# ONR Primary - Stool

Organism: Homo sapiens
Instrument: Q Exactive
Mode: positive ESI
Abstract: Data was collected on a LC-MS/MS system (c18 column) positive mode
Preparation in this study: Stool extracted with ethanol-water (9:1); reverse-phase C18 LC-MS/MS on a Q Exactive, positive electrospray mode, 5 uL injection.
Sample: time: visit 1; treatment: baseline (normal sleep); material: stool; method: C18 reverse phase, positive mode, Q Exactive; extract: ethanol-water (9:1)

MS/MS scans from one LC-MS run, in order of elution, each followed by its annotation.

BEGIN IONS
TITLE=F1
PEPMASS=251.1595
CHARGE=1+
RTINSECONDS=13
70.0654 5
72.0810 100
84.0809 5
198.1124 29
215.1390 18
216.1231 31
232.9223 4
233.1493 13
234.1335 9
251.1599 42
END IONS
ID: C10H23N2O5+; most likely C10H22N2O5 as [M+H]+. No structure assigned. Class: Organooxygen compounds.
Ranked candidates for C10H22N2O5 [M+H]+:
NCCCCNCC(=O)C(O)C(O)C(O)CO (in silico): 0.05
NCCCCNC1C(O)OC(CO)C(O)C1O (in silico): 0.04
NCCCCNCC1(O)OC(CO)C(O)C1O (in silico): 0.04
NCCCCNC(C=O)C(O)C(O)C(O)CO (in silico): 0.03
other: 0.84
Peak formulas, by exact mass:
70.0654 C4H8N+
72.0810 C4H10N+
84.0809 C5H10N+
198.1124 C10H16NO3+
215.1390 C10H19N2O3+
216.1231 C10H18NO4+
233.1493 C10H21N2O4+
234.1335 C10H20NO5+
251.1599 C10H23N2O5+ (precursor)

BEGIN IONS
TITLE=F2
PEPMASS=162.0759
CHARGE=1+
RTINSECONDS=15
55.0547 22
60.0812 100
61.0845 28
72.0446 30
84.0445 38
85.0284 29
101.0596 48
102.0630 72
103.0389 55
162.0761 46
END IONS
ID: Ion formula C6H12NO4+; adduct and structure open.
Ranked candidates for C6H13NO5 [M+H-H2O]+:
Glucosamine, NC1C(O)OC(CO)C(O)C1O: 0.11
2-amino-6-(hydroxymethyl)oxane-3,4,5-triol, NC1OC(CO)C(O)C(O)C1O: 0.09
3-amino-3-deoxy-glucopyranose, NC1C(O)C(O)OC(CO)C1O: 0.04
other: 0.76
Peak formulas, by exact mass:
55.0547 C4H7+
60.0812 C3H10N+
72.0446 C3H6NO+
84.0445 C4H6NO+
85.0284 C4H5O2+
101.0596 C5H9O2+
103.0389 C4H7O3+
162.0761 C6H12NO4+ (precursor)

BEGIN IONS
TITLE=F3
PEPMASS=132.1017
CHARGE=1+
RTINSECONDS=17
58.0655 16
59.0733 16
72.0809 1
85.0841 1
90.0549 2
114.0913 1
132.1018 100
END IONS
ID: Ion formula C6H14NO2+; adduct and structure open.
Peak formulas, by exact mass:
58.0655 C3H8N+
72.0809 C4H10N+
90.0549 C3H8NO2+
114.0913 C6H12NO+
132.1018 C6H14NO2+ (precursor)

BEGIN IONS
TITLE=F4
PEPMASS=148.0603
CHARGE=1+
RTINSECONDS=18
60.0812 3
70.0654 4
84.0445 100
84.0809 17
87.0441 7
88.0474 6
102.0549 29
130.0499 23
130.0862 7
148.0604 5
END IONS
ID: Tentative: glutamic acid (C5H9NO4, [M+H]+), NC(CCC(=O)O)C(=O)O, or a close isomer.
Peak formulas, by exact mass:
84.0445 C4H6NO+
102.0549 C4H8NO2+
130.0499 C5H8NO3+
148.0604 C5H10NO4+ (precursor)

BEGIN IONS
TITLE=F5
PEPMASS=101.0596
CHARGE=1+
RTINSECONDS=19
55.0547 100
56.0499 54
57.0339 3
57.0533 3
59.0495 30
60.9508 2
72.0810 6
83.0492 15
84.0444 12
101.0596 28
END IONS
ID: C5H9O2+; most likely C5H8O2 as [M+H]+. No structure assigned.
Ranked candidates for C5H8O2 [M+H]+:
5-valerolactone, O=C1CCCCO1: 0.25
4-pentenoic acid, C=CCCC(=O)O: 0.05
Gamma-Valerolactone, CC1CCC(=O)O1: 0.05
Glutaraldehyde, O=CCCCC=O: 0.03
other: 0.62
Peak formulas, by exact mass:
55.0547 C4H7+
59.0495 C3H7O+
83.0492 C5H7O+
101.0596 C5H9O2+ (precursor)

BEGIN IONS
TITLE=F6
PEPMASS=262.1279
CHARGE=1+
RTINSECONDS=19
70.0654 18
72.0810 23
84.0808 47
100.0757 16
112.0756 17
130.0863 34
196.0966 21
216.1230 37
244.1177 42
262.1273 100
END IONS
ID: Ion formula C11H20NO6+; adduct and structure open.
Peak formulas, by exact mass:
70.0654 C4H8N+
72.0810 C4H10N+
84.0808 C5H10N+
100.0757 C5H10NO+
112.0756 C6H10NO+
130.0863 C6H12NO2+
196.0966 C10H14NO3+
216.1230 C10H18NO4+
244.1177 C11H18NO5+
262.1273 C11H20NO6+ (precursor)

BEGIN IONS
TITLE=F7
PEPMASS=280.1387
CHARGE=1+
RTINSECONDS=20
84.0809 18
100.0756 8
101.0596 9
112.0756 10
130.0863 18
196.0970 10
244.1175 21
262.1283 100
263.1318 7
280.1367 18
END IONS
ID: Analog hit: a known compound | CC(CO)NC(C=O)C(O)C(O)C(O)CO | [M+H]+ | delta +42.0106 | +C2H2O. 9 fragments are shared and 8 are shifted. Formula C11H21NO7, [M+H]+. Treat the relationship as a lead only.
Peak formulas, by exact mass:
84.0809 C5H10N+
100.0756 C5H10NO+
112.0756 C6H10NO+
130.0863 C6H12NO2+
196.0970 C10H14NO3+
244.1175 C11H18NO5+
262.1283 C11H20NO6+
280.1367 C11H22NO7+ (precursor)

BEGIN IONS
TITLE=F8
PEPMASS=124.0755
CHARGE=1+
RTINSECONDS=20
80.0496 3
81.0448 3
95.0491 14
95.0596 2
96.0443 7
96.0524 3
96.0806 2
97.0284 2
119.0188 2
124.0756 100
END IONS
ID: Ion formula C7H10NO+; adduct and structure open. Possibly formed in the source.
Peak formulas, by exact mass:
80.0496 C5H6N+
95.0491 C6H7O+
96.0443 C5H6NO+
96.0806 C6H10N+
124.0756 C7H10NO+ (precursor)

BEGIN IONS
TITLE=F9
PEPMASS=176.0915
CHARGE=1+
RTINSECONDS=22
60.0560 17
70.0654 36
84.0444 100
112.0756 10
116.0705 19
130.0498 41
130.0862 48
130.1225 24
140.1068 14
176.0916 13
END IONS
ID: C7H14NO4+; most likely C7H13NO4 as [M+H]+. No structure assigned.
Peak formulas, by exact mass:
70.0654 C4H8N+
84.0444 C4H6NO+
112.0756 C6H10NO+
116.0705 C5H10NO2+
130.0498 C5H8NO3+
130.0862 C6H12NO2+
176.0916 C7H14NO4+ (precursor)

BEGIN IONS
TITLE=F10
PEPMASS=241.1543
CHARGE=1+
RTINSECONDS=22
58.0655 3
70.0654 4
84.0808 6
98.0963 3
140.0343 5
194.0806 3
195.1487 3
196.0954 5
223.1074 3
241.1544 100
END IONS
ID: Ion formula C12H21N2O3+; adduct and structure open.
Peak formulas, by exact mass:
58.0655 C3H8N+
70.0654 C4H8N+
84.0808 C5H10N+
98.0963 C6H12N+
140.0343 C6H6NO3+
195.1487 C11H19N2O+
241.1544 C12H21N2O3+ (precursor)

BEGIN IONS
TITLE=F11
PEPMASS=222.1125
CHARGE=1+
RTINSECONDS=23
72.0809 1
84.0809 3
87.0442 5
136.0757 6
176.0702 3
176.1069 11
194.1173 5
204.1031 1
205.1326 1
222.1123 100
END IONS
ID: C12H16NO3+; most likely C12H15NO3 as [M+H]+. No structure assigned.
Peak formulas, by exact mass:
72.0809 C4H10N+
84.0809 C5H10N+
87.0442 C4H7O2+
136.0757 C8H10NO+
176.0702 C10H10NO2+
176.1069 C11H14NO+
194.1173 C11H16NO2+
222.1123 C12H16NO3+ (precursor)

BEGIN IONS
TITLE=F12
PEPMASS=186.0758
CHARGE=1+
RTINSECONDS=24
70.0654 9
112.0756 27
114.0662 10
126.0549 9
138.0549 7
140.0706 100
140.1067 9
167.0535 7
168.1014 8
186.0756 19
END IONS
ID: Ion formula C8H12NO4+; adduct and structure open.
Peak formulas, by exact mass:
70.0654 C4H8N+
112.0756 C6H10NO+
126.0549 C6H8NO2+
138.0549 C7H8NO2+
140.0706 C7H10NO2+
186.0756 C8H12NO4+ (precursor)

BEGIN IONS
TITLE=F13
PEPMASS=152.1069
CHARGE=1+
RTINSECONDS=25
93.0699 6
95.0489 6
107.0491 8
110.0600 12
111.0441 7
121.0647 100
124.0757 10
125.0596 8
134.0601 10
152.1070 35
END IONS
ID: C9H14NO+; most likely C9H13NO as [M+H]+. No structure assigned.
Ranked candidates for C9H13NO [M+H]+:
N-Methyltyramine, CNCCc1ccc(O)cc1: 0.10
other: 0.90
Peak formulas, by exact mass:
93.0699 C7H9+
95.0489 C6H7O+
107.0491 C7H7O+
110.0600 C6H8NO+
121.0647 C8H9O+
124.0757 C7H10NO+
152.1070 C9H14NO+ (precursor)

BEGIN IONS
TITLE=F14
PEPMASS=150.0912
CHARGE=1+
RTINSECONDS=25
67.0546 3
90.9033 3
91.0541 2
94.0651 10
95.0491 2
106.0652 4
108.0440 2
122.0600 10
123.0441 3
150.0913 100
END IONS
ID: Ion formula C9H12NO+; adduct and structure open.
Peak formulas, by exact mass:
67.0546 C5H7+
91.0541 C7H7+
94.0651 C6H8N+
95.0491 C6H7O+
106.0652 C7H8N+
108.0440 C6H6NO+
122.0600 C7H8NO+
150.0913 C9H12NO+ (precursor)

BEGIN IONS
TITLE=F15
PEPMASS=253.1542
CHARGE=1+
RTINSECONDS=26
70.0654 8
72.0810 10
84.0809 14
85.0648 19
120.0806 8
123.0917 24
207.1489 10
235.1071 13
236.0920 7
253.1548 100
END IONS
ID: Ion formula C13H21N2O3+; adduct and structure open.
Ranked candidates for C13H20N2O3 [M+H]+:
NCCCCNC(Cc1ccc(O)cc1)C(=O)O: 0.26
other: 0.74
Peak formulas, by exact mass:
70.0654 C4H8N+
72.0810 C4H10N+
84.0809 C5H10N+
85.0648 C5H9O+
120.0806 C8H10N+
123.0917 C7H11N2+
207.1489 C12H19N2O+
253.1548 C13H21N2O3+ (precursor)

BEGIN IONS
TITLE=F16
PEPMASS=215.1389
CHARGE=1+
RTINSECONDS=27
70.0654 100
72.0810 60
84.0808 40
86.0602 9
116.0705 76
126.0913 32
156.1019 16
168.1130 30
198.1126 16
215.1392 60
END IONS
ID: C10H19N2O3+; most likely C10H18N2O3 as [M+H]+. No structure assigned. Class: Carboxylic acids and derivatives.
Peak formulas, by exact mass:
70.0654 C4H8N+
72.0810 C4H10N+
84.0808 C5H10N+
86.0602 C4H8NO+
116.0705 C5H10NO2+
126.0913 C7H12NO+
156.1019 C8H14NO2+
198.1126 C10H16NO3+
215.1392 C10H19N2O3+ (precursor)

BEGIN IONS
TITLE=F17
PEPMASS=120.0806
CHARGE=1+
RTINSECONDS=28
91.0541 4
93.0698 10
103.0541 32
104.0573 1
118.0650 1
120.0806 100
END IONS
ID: Ion formula C8H10N+; adduct and structure open.
Peak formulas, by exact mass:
91.0541 C7H7+
93.0698 C7H9+
103.0541 C8H7+
120.0806 C8H10N+ (precursor)

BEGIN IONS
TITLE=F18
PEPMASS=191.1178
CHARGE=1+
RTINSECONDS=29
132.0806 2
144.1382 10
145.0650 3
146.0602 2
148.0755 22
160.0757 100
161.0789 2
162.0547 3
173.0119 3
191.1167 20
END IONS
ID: Ion formula C11H15N2O+; adduct and structure open. Class: Indoles and derivatives.
Peak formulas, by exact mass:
148.0755 C9H10NO+
160.0757 C10H10NO+
191.1167 C11H15N2O+ (precursor)

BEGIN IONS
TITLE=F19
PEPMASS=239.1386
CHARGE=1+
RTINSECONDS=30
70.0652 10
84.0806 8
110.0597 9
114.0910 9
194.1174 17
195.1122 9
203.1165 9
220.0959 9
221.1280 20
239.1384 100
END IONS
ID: Ion formula C12H19N2O3+; adduct and structure open.
Peak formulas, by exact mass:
70.0652 C4H8N+
84.0806 C5H10N+
110.0597 C6H8NO+
114.0910 C6H12NO+
194.1174 C11H16NO2+
195.1122 C10H15N2O2+
221.1280 C12H17N2O2+
239.1384 C12H19N2O3+ (precursor)

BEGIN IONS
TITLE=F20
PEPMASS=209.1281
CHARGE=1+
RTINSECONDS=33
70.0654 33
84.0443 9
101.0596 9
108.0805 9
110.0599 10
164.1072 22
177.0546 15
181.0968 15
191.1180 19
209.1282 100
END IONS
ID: Ion formula C11H17N2O2+; adduct and structure open.
Peak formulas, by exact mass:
70.0654 C4H8N+
84.0443 C4H6NO+
101.0596 C5H9O2+
108.0805 C7H10N+
110.0599 C6H8NO+
164.1072 C10H14NO+
181.0968 C9H13N2O2+
191.1180 C11H15N2O+
209.1282 C11H17N2O2+ (precursor)
